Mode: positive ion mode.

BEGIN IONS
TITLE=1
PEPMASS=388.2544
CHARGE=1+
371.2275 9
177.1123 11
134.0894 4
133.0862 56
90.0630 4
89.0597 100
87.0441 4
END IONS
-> [M+NH4]+ of C16H34O9: Octaethylene glycol, OCCOCCOCCOCCOCCOCCOCCOCCO. Retention 2.4 min.
Fragment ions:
  m/z 89.0597 C4H9O2+
  m/z 133.0862 C6H13O3+
  m/z 177.1123 C8H17O4+
  m/z 371.2275 C16H35O9+
Structure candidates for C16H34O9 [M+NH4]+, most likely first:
  91% Octaethylene glycol, OCCOCCOCCOCCOCCOCCOCCOCCO
  9% none of these

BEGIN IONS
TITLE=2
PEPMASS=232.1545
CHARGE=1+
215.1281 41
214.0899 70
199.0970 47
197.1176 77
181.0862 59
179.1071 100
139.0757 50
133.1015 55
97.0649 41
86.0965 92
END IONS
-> The ion is C11H22NO4+. Retention 2.4 min.
Fragment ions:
  m/z 97.0649 C6H9O+
  m/z 133.1015 C10H13+
  m/z 139.0757 C8H11O2+
  m/z 179.1071 C11H15O2+
  m/z 197.1176 C11H17O3+
  m/z 215.1281 C11H19O4+

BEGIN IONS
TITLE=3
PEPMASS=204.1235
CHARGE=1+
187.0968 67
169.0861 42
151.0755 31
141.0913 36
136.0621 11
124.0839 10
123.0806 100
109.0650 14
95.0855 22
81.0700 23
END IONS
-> Likely formula C9H14O4 ([M+NH4]+, ion C9H18NO4+). Retention 2.4 min.
Fragment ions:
  m/z 81.0700 C6H9+
  m/z 95.0855 C7H11+
  m/z 109.0650 C7H9O+
  m/z 123.0806 C8H11O+
  m/z 141.0913 C8H13O2+
  m/z 151.0755 C9H11O2+
  m/z 169.0861 C9H13O3+
  m/z 187.0968 C9H15O4+

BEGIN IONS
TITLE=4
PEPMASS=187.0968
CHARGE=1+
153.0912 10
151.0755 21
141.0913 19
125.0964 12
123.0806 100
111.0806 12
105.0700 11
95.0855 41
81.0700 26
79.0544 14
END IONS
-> The ion is C9H15O4+. Possibly an in-source product of scan 3. Retention 2.4 min.
Fragment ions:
  m/z 79.0544 C6H7+
  m/z 81.0700 C6H9+
  m/z 95.0855 C7H11+
  m/z 105.0700 C8H9+
  m/z 111.0806 C7H11O+
  m/z 123.0806 C8H11O+
  m/z 125.0964 C8H13O+
  m/z 141.0913 C8H13O2+
  m/z 151.0755 C9H11O2+

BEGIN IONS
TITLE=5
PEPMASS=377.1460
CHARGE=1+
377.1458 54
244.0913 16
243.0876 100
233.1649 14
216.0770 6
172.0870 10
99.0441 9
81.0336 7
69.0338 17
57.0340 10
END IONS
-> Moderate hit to Riboflavin, Cc1cc2nc3c(O)nc(=O)nc-3n(CC(O)C(O)C(O)CO)c2cc1C; C17H20N4O6 as [M+H]+. The formula is firmer than the structure. Retention 2.4 min.
Fragment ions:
  m/z 57.0340 C3H5O+
  m/z 69.0338 C4H5O+
  m/z 81.0336 C5H5O+
  m/z 99.0441 C5H7O2+
  m/z 172.0870 C10H10N3+
  m/z 216.0770 C11H10N3O2+
  m/z 243.0876 C12H11N4O2+
  m/z 377.1458 C17H21N4O6+ (precursor)

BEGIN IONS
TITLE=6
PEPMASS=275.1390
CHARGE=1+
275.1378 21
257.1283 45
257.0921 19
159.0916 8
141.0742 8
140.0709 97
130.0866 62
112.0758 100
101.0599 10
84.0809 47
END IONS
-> Likely formula C15H18N2O3 ([M+H]+, ion C15H19N2O3+). Retention 2.4 min.
Fragment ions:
  m/z 84.0809 C5H10N+
  m/z 101.0599 C5H9O2+
  m/z 112.0758 C6H10NO+
  m/z 130.0866 C6H12NO2+
  m/z 140.0709 C7H10NO2+
  m/z 159.0916 C10H11N2+
  m/z 257.1283 C15H17N2O2+
  m/z 275.1378 C15H19N2O3+ (precursor)
Structure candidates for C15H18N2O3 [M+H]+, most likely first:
  10% O=C(O)CCCCNCC(=O)c1c[nH]c2ccccc12 (in silico)
  90% none of these

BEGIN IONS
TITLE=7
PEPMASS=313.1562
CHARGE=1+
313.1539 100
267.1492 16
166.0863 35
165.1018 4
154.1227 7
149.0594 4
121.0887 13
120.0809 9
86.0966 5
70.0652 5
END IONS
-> Likely formula C18H20N2O3 ([M+H]+, ion C18H21N2O3+). Retention 2.5 min.
Fragment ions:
  m/z 70.0652 C4H8N+
  m/z 86.0966 C5H12N+
  m/z 120.0809 C8H10N+
  m/z 121.0887 C8H11N+•
  m/z 149.0594 C9H9O2+
  m/z 154.1227 C9H16NO+
  m/z 165.1018 C9H13N2O+
  m/z 166.0863 C9H12NO2+
  m/z 267.1492 C17H19N2O+
  m/z 313.1539 C18H21N2O3+ (precursor)
Structure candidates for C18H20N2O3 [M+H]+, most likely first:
  25% Phe-Phe, NC(Cc1ccccc1)C(=O)NC(Cc1ccccc1)C(=O)O
  75% none of these

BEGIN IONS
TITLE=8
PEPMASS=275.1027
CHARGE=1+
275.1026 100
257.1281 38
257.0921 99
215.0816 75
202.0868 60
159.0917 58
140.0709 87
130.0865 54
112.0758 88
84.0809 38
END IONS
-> Likely formula C14H14N2O4 ([M+H]+, ion C14H15N2O4+). Retention 2.5 min.
Fragment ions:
  m/z 84.0809 C5H10N+
  m/z 112.0758 C6H10NO+
  m/z 140.0709 C7H10NO2+
  m/z 159.0917 C10H11N2+
  m/z 202.0868 C12H12NO2+
  m/z 215.0816 C12H11N2O2+
  m/z 257.0921 C14H13N2O3+
  m/z 275.1026 C14H15N2O4+ (precursor)

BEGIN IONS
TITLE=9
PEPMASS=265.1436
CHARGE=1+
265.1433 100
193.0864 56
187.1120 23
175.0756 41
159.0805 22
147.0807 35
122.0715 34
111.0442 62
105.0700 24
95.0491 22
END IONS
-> Precursor ion composition C15H21O4+; no structure assigned. Retention 2.5 min.
Fragment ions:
  m/z 95.0491 C6H7O+
  m/z 105.0700 C8H9+
  m/z 111.0442 C6H7O2+
  m/z 147.0807 C10H11O+
  m/z 159.0805 C11H11O+
  m/z 175.0756 C11H11O2+
  m/z 187.1120 C13H15O+
  m/z 193.0864 C11H13O3+
  m/z 265.1433 C15H21O4+ (precursor)

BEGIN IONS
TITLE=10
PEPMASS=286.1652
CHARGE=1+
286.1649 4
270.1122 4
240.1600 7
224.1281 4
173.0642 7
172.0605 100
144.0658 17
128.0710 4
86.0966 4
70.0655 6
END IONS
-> Likely formula C14H23NO5 ([M+H]+, ion C14H24NO5+). Likely class: Carboxylic acids and derivatives. Retention 2.5 min.
Fragment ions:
  m/z 70.0655 C4H8N+
  m/z 144.0658 C6H10NO3+
  m/z 172.0605 C7H10NO4+
  m/z 240.1600 C13H22NO3+
  m/z 286.1649 C14H24NO5+ (precursor)

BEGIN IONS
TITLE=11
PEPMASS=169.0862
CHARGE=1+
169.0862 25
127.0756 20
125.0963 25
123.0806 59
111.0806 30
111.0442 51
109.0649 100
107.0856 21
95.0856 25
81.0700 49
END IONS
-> Likely formula C9H12O3 ([M+H]+, ion C9H13O3+). Retention 2.5 min.
Fragment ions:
  m/z 81.0700 C6H9+
  m/z 95.0856 C7H11+
  m/z 107.0856 C8H11+
  m/z 109.0649 C7H9O+
  m/z 111.0442 C6H7O2+
  m/z 111.0806 C7H11O+
  m/z 123.0806 C8H11O+
  m/z 125.0963 C8H13O+
  m/z 127.0756 C7H11O2+
  m/z 169.0862 C9H13O3+ (precursor)
Structure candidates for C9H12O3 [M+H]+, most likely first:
  13% 3-methyl-2-(3-oxobutyl)-2H-furan-5-one, CC(=O)CCC1OC(=O)C=C1C
  5% 3,5-dimethyl-5-(2-oxopropyl)furan-2-one, CC(=O)CC1(C)C=C(C)C(=O)O1
  4% CC(=O)CCC1=C(C)COC1=O (in silico)
  78% none of these

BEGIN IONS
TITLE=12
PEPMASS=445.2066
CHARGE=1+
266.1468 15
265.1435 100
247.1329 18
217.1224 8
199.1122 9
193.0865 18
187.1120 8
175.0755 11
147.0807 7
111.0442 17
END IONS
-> C21H32O10, [M+H]+, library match (level 2). SMILES CC(C=CC1(O)C2(C)COC1(C)CC(OC1OC(CO)C(O)C(O)C1O)C2)=CC(=O)O Stereochemistry is not determined. Retention 2.5 min.
Fragment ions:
  m/z 111.0442 C6H7O2+
  m/z 147.0807 C10H11O+
  m/z 175.0755 C11H11O2+
  m/z 187.1120 C13H15O+
  m/z 193.0865 C11H13O3+
  m/z 199.1122 C14H15O+
  m/z 217.1224 C14H17O2+
  m/z 247.1329 C15H19O3+
  m/z 265.1435 C15H21O4+

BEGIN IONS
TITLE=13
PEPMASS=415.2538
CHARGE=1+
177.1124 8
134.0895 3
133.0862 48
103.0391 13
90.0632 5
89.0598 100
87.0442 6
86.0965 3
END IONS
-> [M+H]+ of C18H38O10. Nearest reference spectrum Nonaethylene glycol, C(COCCOCCO)OCCOCCOCCOCCOCCOCCO; the fit is partial, so an isomer is as likely. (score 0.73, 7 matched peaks). Retention 2.5 min.
Fragment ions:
  m/z 87.0442 C4H7O2+
  m/z 89.0598 C4H9O2+
  m/z 133.0862 C6H13O3+
  m/z 177.1124 C8H17O4+

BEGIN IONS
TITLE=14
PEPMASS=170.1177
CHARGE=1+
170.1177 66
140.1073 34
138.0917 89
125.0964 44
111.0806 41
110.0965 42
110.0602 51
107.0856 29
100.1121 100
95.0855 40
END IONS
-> The ion is C9H16NO2+. Retention 2.5 min.
Fragment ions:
  m/z 95.0855 C7H11+
  m/z 100.1121 C6H14N+
  m/z 107.0856 C8H11+
  m/z 110.0602 C6H8NO+
  m/z 110.0965 C7H12N+
  m/z 111.0806 C7H11O+
  m/z 125.0964 C8H13O+
  m/z 138.0917 C8H12NO+
  m/z 140.1073 C8H14NO+
  m/z 170.1177 C9H16NO2+ (precursor)

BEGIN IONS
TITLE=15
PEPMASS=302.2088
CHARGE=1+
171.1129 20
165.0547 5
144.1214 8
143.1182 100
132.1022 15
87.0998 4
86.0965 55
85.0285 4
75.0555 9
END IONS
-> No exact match. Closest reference: ValylIsoleucine, CCC(C)C(NC(=O)C(N)C(C)C)C(=O)O ([M+H]+ 231.1703), shifted by +71.0371 (+C3H5NO). Likely C14H27N3O4, observed as [M+H]+. The link is tentative. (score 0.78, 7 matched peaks). Retention 2.6 min.
Fragment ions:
  m/z 86.0965 C5H12N+
  m/z 132.1022 C6H14NO2+
  m/z 143.1182 C7H15N2O+

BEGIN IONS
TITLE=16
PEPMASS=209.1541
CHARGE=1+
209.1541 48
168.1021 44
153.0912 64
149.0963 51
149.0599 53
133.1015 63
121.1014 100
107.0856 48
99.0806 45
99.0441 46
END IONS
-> Likely formula C13H20O2 ([M+H]+, ion C13H21O2+). Retention 2.6 min.
Fragment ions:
  m/z 99.0441 C5H7O2+
  m/z 99.0806 C6H11O+
  m/z 107.0856 C8H11+
  m/z 121.1014 C9H13+
  m/z 133.1015 C10H13+
  m/z 149.0963 C10H13O+
  m/z 153.0912 C9H13O2+
  m/z 209.1541 C13H21O2+ (precursor)

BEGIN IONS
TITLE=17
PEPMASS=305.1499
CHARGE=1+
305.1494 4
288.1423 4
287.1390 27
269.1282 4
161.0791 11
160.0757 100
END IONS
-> Likely formula C16H20N2O4 ([M+H]+, ion C16H21N2O4+). Retention 2.6 min.
Fragment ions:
  m/z 160.0757 C10H10NO+
  m/z 287.1390 C16H19N2O3+
  m/z 305.1494 C16H21N2O4+ (precursor)
Structure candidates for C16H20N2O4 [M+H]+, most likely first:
  20% O=C(O)CCCCC(=O)NCCc1c[nH]c2ccc(O)cc12 (in silico)
  80% none of these

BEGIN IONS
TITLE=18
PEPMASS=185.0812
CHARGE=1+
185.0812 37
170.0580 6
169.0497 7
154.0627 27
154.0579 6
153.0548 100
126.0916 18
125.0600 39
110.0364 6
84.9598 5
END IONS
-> Likely formula C9H12O4 ([M+H]+, ion C9H13O4+). Retention 2.6 min.
Fragment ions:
  m/z 125.0600 C7H9O2+
  m/z 153.0548 C8H9O3+
  m/z 154.0627 C8H10O3+•
  m/z 169.0497 C8H9O4+
  m/z 185.0812 C9H13O4+ (precursor)
Structure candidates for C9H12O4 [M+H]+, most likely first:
  20% 2,4,5-trimethoxyphenol, COc1cc(OC)c(OC)cc1O
  8% 3,4,5-Trimethoxyphenol, COc1cc(O)cc(OC)c1OC
  72% none of these

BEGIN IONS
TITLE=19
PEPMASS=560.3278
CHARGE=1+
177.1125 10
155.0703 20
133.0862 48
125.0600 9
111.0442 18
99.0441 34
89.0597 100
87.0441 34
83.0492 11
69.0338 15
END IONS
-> Likely formula C24H46O13 ([M+NH4]+, ion C24H50NO13+). Retention 2.6 min.
Fragment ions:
  m/z 69.0338 C4H5O+
  m/z 83.0492 C5H7O+
  m/z 87.0441 C4H7O2+
  m/z 89.0597 C4H9O2+
  m/z 99.0441 C5H7O2+
  m/z 111.0442 C6H7O2+
  m/z 125.0600 C7H9O2+
  m/z 133.0862 C6H13O3+
  m/z 155.0703 C8H11O3+
  m/z 177.1125 C8H17O4+

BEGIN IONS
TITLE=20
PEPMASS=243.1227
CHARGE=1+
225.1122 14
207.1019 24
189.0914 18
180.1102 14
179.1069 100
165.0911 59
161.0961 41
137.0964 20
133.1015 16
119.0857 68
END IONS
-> The ion is C12H19O5+. Retention 2.6 min.
Fragment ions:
  m/z 119.0857 C9H11+
  m/z 133.1015 C10H13+
  m/z 137.0964 C9H13O+
  m/z 161.0961 C11H13O+
  m/z 165.0911 C10H13O2+
  m/z 179.1069 C11H15O2+
  m/z 189.0914 C12H13O2+
  m/z 207.1019 C12H15O3+
  m/z 225.1122 C12H17O4+

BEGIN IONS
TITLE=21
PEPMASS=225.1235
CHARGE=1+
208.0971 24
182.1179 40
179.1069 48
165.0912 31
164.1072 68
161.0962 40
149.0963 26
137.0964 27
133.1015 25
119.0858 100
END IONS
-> Likely formula C11H16N2O3 ([M+H]+, ion C11H17N2O3+). Retention 2.7 min.
Fragment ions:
  m/z 119.0858 C9H11+
  m/z 133.1015 C10H13+
  m/z 137.0964 C9H13O+
  m/z 149.0963 C10H13O+
  m/z 164.1072 C10H14NO+
  m/z 165.0912 C10H13O2+
  m/z 182.1179 C10H16NO2+
  m/z 208.0971 C11H14NO3+

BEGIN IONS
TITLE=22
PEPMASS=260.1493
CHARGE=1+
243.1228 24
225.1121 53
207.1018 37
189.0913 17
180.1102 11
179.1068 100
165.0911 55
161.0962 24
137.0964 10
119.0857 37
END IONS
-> The ion is C12H22NO5+. Retention 2.7 min.
Fragment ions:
  m/z 119.0857 C9H11+
  m/z 137.0964 C9H13O+
  m/z 161.0962 C11H13O+
  m/z 165.0911 C10H13O2+
  m/z 179.1068 C11H15O2+
  m/z 189.0913 C12H13O2+
  m/z 207.1018 C12H15O3+
  m/z 225.1121 C12H17O4+
  m/z 243.1228 C12H19O5+

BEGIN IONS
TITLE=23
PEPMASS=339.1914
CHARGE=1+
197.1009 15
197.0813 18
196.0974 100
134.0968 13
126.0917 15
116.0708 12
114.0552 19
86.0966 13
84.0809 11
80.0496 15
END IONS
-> Tentative composition C17H27N2O5+. This ion alone may not settle the call. Retention 2.7 min.
Fragment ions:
  m/z 80.0496 C5H6N+
  m/z 84.0809 C5H10N+
  m/z 86.0966 C5H12N+
  m/z 114.0552 C5H8NO2+
  m/z 116.0708 C5H10NO2+
  m/z 126.0917 C7H12NO+
  m/z 134.0968 C9H12N+
  m/z 196.0974 C10H14NO3+
  m/z 197.0813 C10H13O4+

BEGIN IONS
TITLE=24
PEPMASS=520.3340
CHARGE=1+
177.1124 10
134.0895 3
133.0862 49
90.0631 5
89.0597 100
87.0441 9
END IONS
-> undecaethylene glycol, C22H46O12, [M+NH4]+, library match (level 2). SMILES OCCOCCOCCOCCOCCOCCOCCOCCOCCOCCOCCO Regioisomers cannot be ruled out by MS2. Retention 2.7 min.
Fragment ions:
  m/z 87.0441 C4H7O2+
  m/z 89.0597 C4H9O2+
  m/z 133.0862 C6H13O3+
  m/z 177.1124 C8H17O4+

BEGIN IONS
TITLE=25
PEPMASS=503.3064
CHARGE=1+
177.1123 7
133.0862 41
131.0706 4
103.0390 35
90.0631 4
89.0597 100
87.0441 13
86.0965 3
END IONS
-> Level 3: C22H46O12 | [M+H]+ | undecaethylene glycol or isomer | OCCOCCOCCOCCOCCOCCOCCOCCOCCOCCOCCO. Retention 2.7 min.
Fragment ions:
  m/z 87.0441 C4H7O2+
  m/z 89.0597 C4H9O2+
  m/z 131.0706 C6H11O3+
  m/z 133.0862 C6H13O3+
  m/z 177.1123 C8H17O4+

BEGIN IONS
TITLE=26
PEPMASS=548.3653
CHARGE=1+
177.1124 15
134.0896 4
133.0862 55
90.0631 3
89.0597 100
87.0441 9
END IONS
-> Likely formula C24H50O12 ([M+NH4]+, ion C24H54NO12+). Likely class: Organooxygen compounds. Retention 2.7 min.
Fragment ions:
  m/z 87.0441 C4H7O2+
  m/z 89.0597 C4H9O2+
  m/z 133.0862 C6H13O3+
  m/z 177.1124 C8H17O4+
Structure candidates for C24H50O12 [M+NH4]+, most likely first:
  13% CCOCCOCCOCCOCCOCCOCCOCCOCCOCCOCCOCCO (in silico)
  87% none of these

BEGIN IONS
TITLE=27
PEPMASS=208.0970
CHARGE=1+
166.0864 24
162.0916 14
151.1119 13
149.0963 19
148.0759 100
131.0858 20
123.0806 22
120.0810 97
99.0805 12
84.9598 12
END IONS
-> The ion is C11H14NO3+. Retention 2.7 min.
Fragment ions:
  m/z 99.0805 C6H11O+
  m/z 120.0810 C8H10N+
  m/z 123.0806 C8H11O+
  m/z 131.0858 C10H11+
  m/z 148.0759 C9H10NO+
  m/z 149.0963 C10H13O+
  m/z 162.0916 C10H12NO+
  m/z 166.0864 C9H12NO2+

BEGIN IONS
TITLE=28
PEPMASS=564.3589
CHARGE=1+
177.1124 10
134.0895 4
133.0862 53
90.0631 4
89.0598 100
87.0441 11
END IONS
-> [M+NH4]+, C24H50O13, OCCOCCOCCOCCOCCOCCOCCOCCOCCOCCOCCOCCO, dodecaethylene glycol [level 2]. Retention 2.7 min.
Fragment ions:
  m/z 87.0441 C4H7O2+
  m/z 89.0598 C4H9O2+
  m/z 133.0862 C6H13O3+
  m/z 177.1124 C8H17O4+

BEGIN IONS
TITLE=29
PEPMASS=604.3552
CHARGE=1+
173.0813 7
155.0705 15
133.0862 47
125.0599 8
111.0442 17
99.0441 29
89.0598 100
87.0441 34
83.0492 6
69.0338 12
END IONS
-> Likely formula C26H50O14 ([M+NH4]+, ion C26H54NO14+). Retention 2.7 min.
Fragment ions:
  m/z 69.0338 C4H5O+
  m/z 83.0492 C5H7O+
  m/z 87.0441 C4H7O2+
  m/z 89.0598 C4H9O2+
  m/z 99.0441 C5H7O2+
  m/z 111.0442 C6H7O2+
  m/z 125.0599 C7H9O2+
  m/z 133.0862 C6H13O3+
  m/z 155.0705 C8H11O3+
  m/z 173.0813 C8H13O4+

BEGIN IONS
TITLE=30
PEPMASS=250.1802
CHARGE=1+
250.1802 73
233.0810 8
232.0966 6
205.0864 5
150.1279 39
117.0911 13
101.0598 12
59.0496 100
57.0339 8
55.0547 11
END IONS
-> The ion is C15H24NO2+. Retention 2.7 min.
Fragment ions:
  m/z 55.0547 C4H7+
  m/z 57.0339 C3H5O+
  m/z 59.0496 C3H7O+
  m/z 101.0598 C5H9O2+
  m/z 117.0911 C6H13O2+
  m/z 150.1279 C10H16N+
  m/z 250.1802 C15H24NO2+ (precursor)

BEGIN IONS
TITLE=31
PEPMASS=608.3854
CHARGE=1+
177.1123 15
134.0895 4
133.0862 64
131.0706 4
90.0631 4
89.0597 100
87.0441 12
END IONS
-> Formula C26H54O14, ion [M+NH4]+. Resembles HO-PEG13-OH (OCCOCCOCCOCCOCCOCCOCCOCCOCCOCCOCCOCCOCCO) but not peak for peak; possibly an isomer. Retention 2.8 min.
Fragment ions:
  m/z 87.0441 C4H7O2+
  m/z 89.0597 C4H9O2+
  m/z 133.0862 C6H13O3+
  m/z 177.1123 C8H17O4+

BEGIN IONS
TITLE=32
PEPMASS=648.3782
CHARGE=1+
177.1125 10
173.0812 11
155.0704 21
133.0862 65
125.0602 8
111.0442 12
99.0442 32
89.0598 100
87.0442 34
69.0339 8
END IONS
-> Likely formula C28H54O15 ([M+NH4]+, ion C28H58NO15+). Retention 2.8 min.
Fragment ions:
  m/z 69.0339 C4H5O+
  m/z 87.0442 C4H7O2+
  m/z 89.0598 C4H9O2+
  m/z 99.0442 C5H7O2+
  m/z 111.0442 C6H7O2+
  m/z 125.0602 C7H9O2+
  m/z 133.0862 C6H13O3+
  m/z 155.0704 C8H11O3+
  m/z 173.0812 C8H13O4+
  m/z 177.1125 C8H17O4+
Structure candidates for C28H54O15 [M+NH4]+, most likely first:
  14% OCCOCCOCCOCCOCCOCCOC1COC2C(OCCOCCOCCOCCOCCO)COC12 (in silico)
  86% none of these

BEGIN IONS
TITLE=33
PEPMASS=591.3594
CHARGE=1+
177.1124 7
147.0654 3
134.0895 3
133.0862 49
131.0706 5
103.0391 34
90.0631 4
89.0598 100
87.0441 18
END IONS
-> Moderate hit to HO-PEG13-OH, OCCOCCOCCOCCOCCOCCOCCOCCOCCOCCOCCOCCOCCO; C26H54O14 as [M+H]+. The formula is firmer than the structure. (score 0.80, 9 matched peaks). Retention 2.8 min.
Fragment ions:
  m/z 87.0441 C4H7O2+
  m/z 89.0598 C4H9O2+
  m/z 131.0706 C6H11O3+
  m/z 133.0862 C6H13O3+
  m/z 177.1124 C8H17O4+

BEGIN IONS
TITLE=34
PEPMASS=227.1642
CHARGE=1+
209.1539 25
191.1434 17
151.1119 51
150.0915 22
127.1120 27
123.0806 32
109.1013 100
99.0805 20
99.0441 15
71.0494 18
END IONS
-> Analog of 7-methylidene-10-oxo-4-propan-2-ylundec-5-enoic acid (C=C(C=CC(CCC(=O)O)C(C)C)CCC(C)=O); mass difference -26.0157, -C2H2. So [M+H]+ of C13H22O3. The formula is firmer than the structure. Retention 2.8 min.
Fragment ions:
  m/z 71.0494 C4H7O+
  m/z 99.0441 C5H7O2+
  m/z 109.1013 C8H13+
  m/z 123.0806 C8H11O+
  m/z 127.1120 C8H15O+
  m/z 151.1119 C10H15O+
  m/z 191.1434 C13H19O+
  m/z 209.1539 C13H21O2+

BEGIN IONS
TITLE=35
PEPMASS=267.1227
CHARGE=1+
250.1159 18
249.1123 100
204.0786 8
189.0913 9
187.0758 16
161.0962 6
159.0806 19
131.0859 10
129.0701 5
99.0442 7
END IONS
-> Likely formula C14H18O5 ([M+H]+, ion C14H19O5+). Retention 2.8 min.
Fragment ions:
  m/z 99.0442 C5H7O2+
  m/z 129.0701 C10H9+
  m/z 131.0859 C10H11+
  m/z 159.0806 C11H11O+
  m/z 161.0962 C11H13O+
  m/z 187.0758 C12H11O2+
  m/z 189.0913 C12H13O2+
  m/z 249.1123 C14H17O4+

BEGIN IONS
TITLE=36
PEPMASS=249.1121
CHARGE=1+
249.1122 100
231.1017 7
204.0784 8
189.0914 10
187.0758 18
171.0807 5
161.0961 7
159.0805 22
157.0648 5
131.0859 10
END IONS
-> The ion is C14H17O4+. Retention 2.8 min.
Fragment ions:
  m/z 131.0859 C10H11+
  m/z 157.0648 C11H9O+
  m/z 159.0805 C11H11O+
  m/z 161.0961 C11H13O+
  m/z 171.0807 C12H11O+
  m/z 187.0758 C12H11O2+
  m/z 189.0914 C12H13O2+
  m/z 204.0784 C12H12O3+•
  m/z 231.1017 C14H15O3+
  m/z 249.1122 C14H17O4+ (precursor)

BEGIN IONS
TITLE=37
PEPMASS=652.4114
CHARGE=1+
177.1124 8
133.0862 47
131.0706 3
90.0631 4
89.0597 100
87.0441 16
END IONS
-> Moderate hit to HO-PEG14-OH, C(COCCOCCOCCOCCOCCOCCOCCOCCOCCOCCO)OCCOCCOCCO; C28H58O15 as [M+NH4]+. The formula is firmer than the structure. Retention 2.8 min.
Fragment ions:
  m/z 87.0441 C4H7O2+
  m/z 89.0597 C4H9O2+
  m/z 131.0706 C6H11O3+
  m/z 133.0862 C6H13O3+
  m/z 177.1124 C8H17O4+

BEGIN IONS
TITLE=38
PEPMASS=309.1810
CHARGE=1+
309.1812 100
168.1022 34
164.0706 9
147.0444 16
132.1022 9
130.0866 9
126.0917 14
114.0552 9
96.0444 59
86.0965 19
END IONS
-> Likely formula C16H24N2O4 ([M+H]+, ion C16H25N2O4+). Retention 3.0 min.
Fragment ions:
  m/z 86.0965 C5H12N+
  m/z 96.0444 C5H6NO+
  m/z 114.0552 C5H8NO2+
  m/z 126.0917 C7H12NO+
  m/z 130.0866 C6H12NO2+
  m/z 132.1022 C6H14NO2+
  m/z 147.0444 C9H7O2+
  m/z 164.0706 C9H10NO2+
  m/z 168.1022 C9H14NO2+
  m/z 309.1812 C16H25N2O4+ (precursor)

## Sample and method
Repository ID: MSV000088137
